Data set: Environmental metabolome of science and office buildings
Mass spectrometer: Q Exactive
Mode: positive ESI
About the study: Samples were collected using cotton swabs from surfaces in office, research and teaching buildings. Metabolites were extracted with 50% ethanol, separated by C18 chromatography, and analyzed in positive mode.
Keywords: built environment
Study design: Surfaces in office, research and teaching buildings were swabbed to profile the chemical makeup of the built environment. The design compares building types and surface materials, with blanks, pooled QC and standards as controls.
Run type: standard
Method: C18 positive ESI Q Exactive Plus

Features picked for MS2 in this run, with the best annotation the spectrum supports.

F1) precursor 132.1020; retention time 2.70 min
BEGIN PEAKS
86.097 : 100 [C5H12N+ (loss of CH2O2)],
122.019 : 42,
99.004 : 19,
69.070 : 5 [C5H9+ (loss of CH5NO2)],
132.102 : 5 [precursor],
87.044 : 5 [C4H7O2+ (loss of C2H7N)],
87.100 : 4,
97.008 : 3,
104.009 : 2,
80.993 : 2,
115.054 : 2
END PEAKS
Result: C6H14NO2+; most likely C6H13NO2 as [M+H]+. No structure assigned. Confidence 0.98.
Structure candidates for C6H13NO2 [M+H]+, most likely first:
- Leucine, CC(C)CC(N)C(=O)O, p=0.30
- Isoleucine, CCC(C)C(N)C(=O)O, p=0.13
- Norleucine, CCCCC(N)C(=O)O, p=0.03
- something else, p=0.54

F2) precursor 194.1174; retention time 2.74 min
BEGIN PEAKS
194.117 : 100 [precursor],
135.044 : 39 [C8H7O2+ (loss of C3H9N)],
58.066 : 14 [C3H8N+],
170.973 : 7,
141.970 : 4,
89.060 : 4,
177.055 : 3,
138.066 : 3,
59.050 : 2 [C3H7O+],
136.047 : 2,
148.112 : 2 [C10H14N+ (loss of CH2O2)],
109.959 : 2,
149.060 : 1,
145.028 : 1,
133.086 : 1,
142.979 : 1,
81.070 : 1,
107.086 : 1,
95.086 : 1
END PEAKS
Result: The ion is C11H16NO2+. Confidence 0.99.
Structure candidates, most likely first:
- 4-[2-(methylamino)propyl]benzoic acid, CNC(C)Cc1ccc(C(=O)O)cc1 as [M+H]+, p=0.06
- 3,4-Methylenedioxy-N-methylamphetamine (MDMA), CNC(C)Cc1ccc2c(c1)OCO2 as [M+H]+, p=0.06
- (4-carboxyphenyl)methyl-trimethylazanium, C[N+](C)(C)Cc1ccc(C(=O)O)cc1 as [M]+, p=0.05
- something else, p=0.83

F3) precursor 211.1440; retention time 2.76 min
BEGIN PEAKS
211.145 : 100 [precursor],
86.097 : 49 [C5H12N+],
142.982 : 29,
70.066 : 26 [C4H8N+],
95.086 : 25 [C7H11+],
84.960 : 24,
149.060 : 19,
105.034 : 16 [C7H5O+],
81.070 : 14 [C6H9+],
194.093 : 14,
80.948 : 14,
187.966 : 13,
200.918 : 13,
69.071 : 13 [C5H9+],
183.149 : 12 [C10H19N2O+ (loss of CO)],
98.060 : 12 [C5H8NO+],
83.086 : 11 [C6H11+],
109.102 : 10 [C8H13+],
105.070 : 10 [C8H9+],
57.071 : 9 [C4H9+],
186.966 : 9,
56.966 : 9
END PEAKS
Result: The ion is C11H19N2O2+. Confidence 0.97.

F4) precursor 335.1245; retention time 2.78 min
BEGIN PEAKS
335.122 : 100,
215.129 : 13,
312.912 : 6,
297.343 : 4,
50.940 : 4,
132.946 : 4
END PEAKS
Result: No annotation.

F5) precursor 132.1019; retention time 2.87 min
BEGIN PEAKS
86.097 : 100 [C5H12N+ (loss of CH2O2)],
122.019 : 39,
99.004 : 17,
132.102 : 5 [precursor],
69.070 : 5 [C5H9+ (loss of CH5NO2)],
87.044 : 4 [C4H7O2+ (loss of C2H7N)],
87.100 : 4,
104.009 : 2,
97.008 : 2
END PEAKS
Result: C6H14NO2+; most likely C6H13NO2 as [M+H]+. No structure assigned. Confidence 0.97.
Structure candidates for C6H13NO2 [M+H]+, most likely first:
- Leucine, CC(C)CC(N)C(=O)O, p=0.30
- Isoleucine, CCC(C)C(N)C(=O)O, p=0.13
- Norleucine, CCCCC(N)C(=O)O, p=0.03
- something else, p=0.54

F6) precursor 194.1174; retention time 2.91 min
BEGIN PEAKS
194.117 : 100 [precursor],
135.044 : 37 [C8H7O2+ (loss of C3H9N)],
58.066 : 13 [C3H8N+],
170.973 : 6,
89.060 : 4,
141.970 : 4,
138.066 : 3,
177.054 : 3,
136.047 : 2,
109.959 : 1,
133.086 : 1,
145.028 : 1,
148.112 : 1,
59.050 : 1,
142.978 : 1,
107.049 : 1,
176.070 : 1,
149.059 : 1,
125.964 : 1,
133.101 : 1,
121.101 : 1,
95.086 : 1
END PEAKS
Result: The ion is C11H16NO2+. Confidence 1.00.
Structure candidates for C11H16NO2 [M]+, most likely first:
- (4-carboxyphenyl)methyl-trimethylazanium, C[N+](C)(C)Cc1ccc(C(=O)O)cc1, p=0.15
- something else, p=0.85

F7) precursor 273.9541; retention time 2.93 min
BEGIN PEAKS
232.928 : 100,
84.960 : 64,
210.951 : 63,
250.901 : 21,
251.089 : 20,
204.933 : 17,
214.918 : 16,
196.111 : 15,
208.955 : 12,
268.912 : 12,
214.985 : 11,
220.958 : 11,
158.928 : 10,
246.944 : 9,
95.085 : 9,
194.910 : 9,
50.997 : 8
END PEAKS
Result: Not annotated.

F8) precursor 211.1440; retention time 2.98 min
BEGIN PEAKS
211.145 : 100 [precursor],
86.097 : 50 [C5H12N+],
70.066 : 34 [C4H8N+],
84.960 : 27,
149.059 : 24,
95.086 : 21 [C7H11+],
142.982 : 19,
187.966 : 17,
81.071 : 17 [C6H9+],
80.948 : 15,
98.060 : 15 [C5H8NO+],
69.071 : 14 [C5H9+],
109.101 : 14 [C8H13+],
105.034 : 14 [C7H5O+],
194.093 : 13,
57.071 : 13 [C4H9+],
200.919 : 12,
151.112 : 12 [C10H15O+ (loss of CH4N2O)],
183.149 : 12 [C10H19N2O+ (loss of CO)],
147.117 : 11,
93.070 : 11 [C7H9+],
114.067 : 10
END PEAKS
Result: The ion is C11H19N2O2+. Confidence 0.91.
Structure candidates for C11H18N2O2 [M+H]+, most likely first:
- Cyclo(proline-leucine), CC(C)CC1NC(=O)C2CCCN2C1=O, p=0.10
- something else, p=0.90

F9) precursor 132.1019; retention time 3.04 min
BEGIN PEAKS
86.097 : 100 [C5H12N+ (loss of CH2O2)],
122.019 : 41,
99.004 : 18,
69.070 : 5 [C5H9+ (loss of CH5NO2)],
87.100 : 5,
87.044 : 4 [C4H7O2+ (loss of C2H7N)],
132.102 : 4 [precursor],
97.008 : 3,
104.009 : 2
END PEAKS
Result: C6H14NO2+; most likely C6H13NO2 as [M+H]+. No structure assigned. Confidence 0.97.
Structure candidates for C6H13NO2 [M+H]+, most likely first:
- Leucine, CC(C)CC(N)C(=O)O, p=0.30
- Isoleucine, CCC(C)C(N)C(=O)O, p=0.13
- Norleucine, CCCCC(N)C(=O)O, p=0.03
- something else, p=0.54

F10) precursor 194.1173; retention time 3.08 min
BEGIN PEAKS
194.117 : 100 [precursor],
135.044 : 39 [C8H7O2+ (loss of C3H9N)],
58.066 : 14 [C3H8N+],
170.973 : 6,
89.060 : 5,
141.970 : 4,
138.066 : 3,
177.054 : 2,
136.047 : 2,
148.112 : 2,
59.050 : 1,
109.959 : 1,
133.086 : 1,
142.978 : 1,
176.070 : 1,
149.060 : 1,
81.070 : 1,
145.028 : 1,
82.934 : 1,
107.049 : 1,
120.081 : 1
END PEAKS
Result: The ion is C11H16NO2+. Confidence 1.00.
Structure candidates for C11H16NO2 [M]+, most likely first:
- (4-carboxyphenyl)methyl-trimethylazanium, C[N+](C)(C)Cc1ccc(C(=O)O)cc1, p=0.15
- something else, p=0.85

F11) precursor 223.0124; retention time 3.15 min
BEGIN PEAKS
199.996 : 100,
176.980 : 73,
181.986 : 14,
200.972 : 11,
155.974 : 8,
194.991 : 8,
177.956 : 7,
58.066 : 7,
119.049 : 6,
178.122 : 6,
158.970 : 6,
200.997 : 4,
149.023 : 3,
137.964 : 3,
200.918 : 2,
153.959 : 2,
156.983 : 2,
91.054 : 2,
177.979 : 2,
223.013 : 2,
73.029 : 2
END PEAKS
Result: Not annotated.

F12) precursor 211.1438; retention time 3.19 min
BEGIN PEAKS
211.145 : 100 [precursor],
86.097 : 47 [C5H12N+],
70.066 : 35 [C4H8N+],
95.086 : 26 [C7H11+],
81.070 : 25 [C6H9+],
149.060 : 23,
84.960 : 21,
105.033 : 21 [C7H5O+],
142.982 : 20,
80.948 : 19,
175.955 : 16,
109.101 : 15 [C8H13+],
187.966 : 15,
98.060 : 14 [C5H8NO+],
69.070 : 13 [C5H9+],
194.093 : 13,
67.055 : 12 [C5H7+],
142.061 : 12,
57.071 : 12 [C4H9+],
200.919 : 11,
97.065 : 11 [C6H9O+],
83.086 : 11 [C6H11+]
END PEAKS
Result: The ion is C11H19N2O2+. Confidence 0.98.

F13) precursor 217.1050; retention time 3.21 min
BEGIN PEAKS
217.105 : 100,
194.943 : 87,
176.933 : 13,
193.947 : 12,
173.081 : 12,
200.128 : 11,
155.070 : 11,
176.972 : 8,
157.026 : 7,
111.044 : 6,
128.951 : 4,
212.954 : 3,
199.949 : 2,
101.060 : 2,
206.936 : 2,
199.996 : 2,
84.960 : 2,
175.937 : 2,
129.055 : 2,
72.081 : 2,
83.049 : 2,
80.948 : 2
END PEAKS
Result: Unknown.

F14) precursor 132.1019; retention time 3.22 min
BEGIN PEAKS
86.097 : 100 [C5H12N+ (loss of CH2O2)],
122.019 : 39,
99.004 : 17,
132.102 : 5 [precursor],
87.100 : 5,
69.070 : 5 [C5H9+ (loss of CH5NO2)],
87.044 : 5 [C4H7O2+ (loss of C2H7N)],
97.008 : 2,
104.009 : 2
END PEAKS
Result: C6H14NO2+; most likely C6H13NO2 as [M+H]+. No structure assigned. Confidence 0.97.
Structure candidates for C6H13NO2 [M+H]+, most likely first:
- Leucine, CC(C)CC(N)C(=O)O, p=0.30
- Isoleucine, CCC(C)C(N)C(=O)O, p=0.13
- Norleucine, CCCCC(N)C(=O)O, p=0.03
- something else, p=0.54

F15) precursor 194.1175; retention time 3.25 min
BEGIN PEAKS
194.117 : 100 [precursor],
135.044 : 39 [C8H7O2+ (loss of C3H9N)],
58.066 : 14 [C3H8N+],
170.973 : 7,
89.060 : 5,
141.970 : 4,
177.054 : 3,
138.066 : 3,
109.959 : 2,
136.047 : 2,
148.112 : 2 [C10H14N+ (loss of CH2O2)],
145.028 : 1,
59.050 : 1,
133.086 : 1,
125.964 : 1,
149.060 : 1,
107.049 : 1,
107.086 : 1,
142.978 : 1,
81.070 : 1,
82.934 : 1,
105.070 : 1
END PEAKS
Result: The ion is C11H16NO2+. Confidence 1.00.
Structure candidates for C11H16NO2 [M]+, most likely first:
- (4-carboxyphenyl)methyl-trimethylazanium, C[N+](C)(C)Cc1ccc(C(=O)O)cc1, p=0.15
- something else, p=0.85

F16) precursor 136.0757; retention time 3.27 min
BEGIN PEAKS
91.055 : 100 [C7H7+ (loss of CH3NO)],
136.076 : 62 [precursor],
118.065 : 36 [C8H8N+ (loss of H2O)],
81.070 : 13 [C6H9+ (loss of C2HNO)],
109.065 : 12 [C7H9O+ (loss of HCN)],
79.055 : 8 [C6H7+ (loss of C2H3NO)],
109.076 : 8,
119.049 : 7 [C8H7O+ (loss of NH3)],
92.058 : 6,
107.049 : 6 [C7H7O+ (loss of CH3N)],
93.070 : 5 [C7H9+ (loss of HNCO)],
95.086 : 5,
67.055 : 5 [C5H7+ (loss of C3H3NO)],
125.019 : 5,
94.065 : 4 [C6H8N+ (loss of C2H2O)],
95.049 : 4 [C6H7O+ (loss of C2H3N)],
95.061 : 4,
108.044 : 4,
107.086 : 3,
80.050 : 3,
109.011 : 3
END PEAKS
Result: The ion is C8H10NO+. Confidence 1.00.

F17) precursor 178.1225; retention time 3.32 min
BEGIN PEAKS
178.122 : 100 [precursor],
119.049 : 40 [C8H7O+ (loss of C3H9N)],
58.066 : 19 [C3H8N+],
91.054 : 7 [C7H7+ (loss of C4H9NO)],
84.960 : 5,
155.975 : 5,
88.022 : 5,
167.977 : 3,
125.019 : 2,
172.952 : 2,
120.053 : 2,
155.030 : 2,
118.086 : 2,
139.982 : 2,
105.070 : 1,
133.101 : 1,
121.101 : 1,
59.074 : 1,
95.086 : 1,
155.997 : 1,
160.039 : 1,
81.070 : 1
END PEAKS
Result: The ion is C11H16NO+. Confidence 1.00.
Structure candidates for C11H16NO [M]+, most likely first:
- (3-formylphenyl)methyl-trimethylazanium, C[N+](C)(C)Cc1cccc(C=O)c1, p=0.34
- (2-formylphenyl)methyl-trimethylazanium, C[N+](C)(C)Cc1ccccc1C=O, p=0.27
- trimethyl(phenacyl)azanium, C[N+](C)(C)CC(=O)c1ccccc1, p=0.16
- (4-formylphenyl)methyl-trimethylazanium, C[N+](C)(C)Cc1ccc(C=O)cc1, p=0.04
- something else, p=0.19

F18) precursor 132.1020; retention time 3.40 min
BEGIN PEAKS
86.097 : 100 [C5H12N+ (loss of CH2O2)],
122.019 : 39,
99.004 : 17,
132.102 : 5 [precursor],
69.070 : 4 [C5H9+ (loss of CH5NO2)],
87.044 : 4,
87.100 : 4,
97.008 : 2
END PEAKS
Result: C6H14NO2+; most likely C6H13NO2 as [M+H]+. No structure assigned. Confidence 0.98.
Structure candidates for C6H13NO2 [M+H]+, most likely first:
- Leucine, CC(C)CC(N)C(=O)O, p=0.30
- Isoleucine, CCC(C)C(N)C(=O)O, p=0.13
- Norleucine, CCCCC(N)C(=O)O, p=0.03
- something else, p=0.54

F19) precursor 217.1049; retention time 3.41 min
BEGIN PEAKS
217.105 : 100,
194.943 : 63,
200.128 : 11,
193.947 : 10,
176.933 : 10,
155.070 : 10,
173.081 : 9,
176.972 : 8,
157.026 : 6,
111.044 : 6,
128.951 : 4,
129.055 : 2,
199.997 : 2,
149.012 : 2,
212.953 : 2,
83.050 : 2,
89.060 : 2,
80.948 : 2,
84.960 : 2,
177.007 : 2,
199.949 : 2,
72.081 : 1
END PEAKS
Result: Unknown.

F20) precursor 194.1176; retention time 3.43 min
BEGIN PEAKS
194.117 : 100 [precursor],
135.044 : 41 [C8H7O2+ (loss of C3H9N)],
58.066 : 14 [C3H8N+],
170.973 : 6,
89.060 : 5,
141.970 : 4,
177.054 : 3,
138.066 : 3,
136.047 : 2,
109.959 : 2,
148.112 : 2 [C10H14N+ (loss of CH2O2)],
107.049 : 1,
133.086 : 1,
125.964 : 1,
145.028 : 1,
95.086 : 1,
142.978 : 1,
149.059 : 1
END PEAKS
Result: The ion is C11H16NO2+. Confidence 1.00.
Structure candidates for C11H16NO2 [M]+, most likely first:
- (4-carboxyphenyl)methyl-trimethylazanium, C[N+](C)(C)Cc1ccc(C(=O)O)cc1, p=0.15
- something else, p=0.85

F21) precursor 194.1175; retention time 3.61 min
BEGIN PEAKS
194.117 : 100 [precursor],
135.044 : 40 [C8H7O2+ (loss of C3H9N)],
58.066 : 14 [C3H8N+],
170.973 : 6,
89.060 : 5,
141.970 : 4,
138.066 : 3,
177.054 : 2,
109.959 : 2,
148.112 : 2 [C10H14N+ (loss of CH2O2)],
136.048 : 1,
149.060 : 1,
125.964 : 1,
133.086 : 1,
59.050 : 1,
145.028 : 1,
107.049 : 1,
156.957 : 1,
81.070 : 1,
120.081 : 1,
95.086 : 1
END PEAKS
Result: The ion is C11H16NO2+. Confidence 1.00.
Structure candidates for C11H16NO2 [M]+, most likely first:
- (4-carboxyphenyl)methyl-trimethylazanium, C[N+](C)(C)Cc1ccc(C(=O)O)cc1, p=0.15
- something else, p=0.85

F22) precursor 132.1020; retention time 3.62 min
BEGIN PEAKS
86.097 : 100 [C5H12N+ (loss of CH2O2)],
122.019 : 40,
99.004 : 17,
69.071 : 5 [C5H9+ (loss of CH5NO2)],
87.100 : 5,
132.102 : 5 [precursor],
87.044 : 4,
97.008 : 3,
104.009 : 2
END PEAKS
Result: C6H14NO2+; most likely C6H13NO2 as [M+H]+. No structure assigned. Class: Carboxylic acids and derivatives. Confidence 0.97.
Structure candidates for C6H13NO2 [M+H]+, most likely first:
- Leucine, CC(C)CC(N)C(=O)O, p=0.30
- Isoleucine, CCC(C)C(N)C(=O)O, p=0.13
- Norleucine, CCCCC(N)C(=O)O, p=0.03
- something else, p=0.54

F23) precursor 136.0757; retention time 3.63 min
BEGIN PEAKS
91.055 : 100 [C7H7+ (loss of CH3NO)],
136.076 : 59 [precursor],
118.065 : 40 [C8H8N+ (loss of H2O)],
109.065 : 15 [C7H9O+ (loss of HCN)],
81.070 : 11 [C6H9+ (loss of C2HNO)],
109.076 : 9,
119.049 : 8 [C8H7O+ (loss of NH3)],
79.055 : 6 [C6H7+ (loss of C2H3NO)],
107.049 : 6 [C7H7O+ (loss of CH3N)],
92.058 : 6,
69.903 : 5,
95.061 : 4,
93.070 : 4 [C7H9+ (loss of HNCO)],
108.044 : 4 [C6H6NO+ (loss of C2H4)],
94.066 : 4 [C6H8N+ (loss of C2H2O)],
67.055 : 4,
95.086 : 4,
80.050 : 3,
95.049 : 3,
108.081 : 3
END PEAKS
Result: The ion is C8H10NO+. Confidence 1.00.

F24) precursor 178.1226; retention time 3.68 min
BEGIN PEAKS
178.122 : 100 [precursor],
119.049 : 40 [C8H7O+ (loss of C3H9N)],
58.066 : 17 [C3H8N+],
91.055 : 8 [C7H7+ (loss of C4H9NO)],
155.975 : 4,
88.022 : 4,
84.960 : 4,
167.977 : 3,
120.053 : 2,
118.086 : 2,
172.953 : 2,
155.029 : 2,
105.070 : 1,
125.019 : 1,
59.074 : 1,
95.086 : 1,
81.070 : 1,
139.982 : 1,
121.101 : 1,
137.964 : 1,
133.101 : 1,
73.029 : 1
END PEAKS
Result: The ion is C11H16NO+. Confidence 1.00.
Structure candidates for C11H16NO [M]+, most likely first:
- (3-formylphenyl)methyl-trimethylazanium, C[N+](C)(C)Cc1cccc(C=O)c1, p=0.34
- (2-formylphenyl)methyl-trimethylazanium, C[N+](C)(C)Cc1ccccc1C=O, p=0.27
- trimethyl(phenacyl)azanium, C[N+](C)(C)CC(=O)c1ccccc1, p=0.16
- (4-formylphenyl)methyl-trimethylazanium, C[N+](C)(C)Cc1ccc(C=O)cc1, p=0.04
- something else, p=0.19

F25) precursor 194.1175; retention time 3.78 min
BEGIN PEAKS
194.117 : 100 [precursor],
135.044 : 41 [C8H7O2+ (loss of C3H9N)],
58.066 : 14 [C3H8N+],
170.973 : 6,
89.060 : 5,
141.970 : 4,
138.066 : 3,
177.054 : 3,
136.047 : 2,
109.959 : 2,
148.112 : 2 [C10H14N+ (loss of CH2O2)],
149.060 : 1,
133.086 : 1,
59.050 : 1,
145.028 : 1,
125.964 : 1,
107.049 : 1,
176.070 : 1
END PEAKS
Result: The ion is C11H16NO2+. Confidence 1.00.
Structure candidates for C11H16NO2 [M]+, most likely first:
- (4-carboxyphenyl)methyl-trimethylazanium, C[N+](C)(C)Cc1ccc(C(=O)O)cc1, p=0.15
- something else, p=0.85
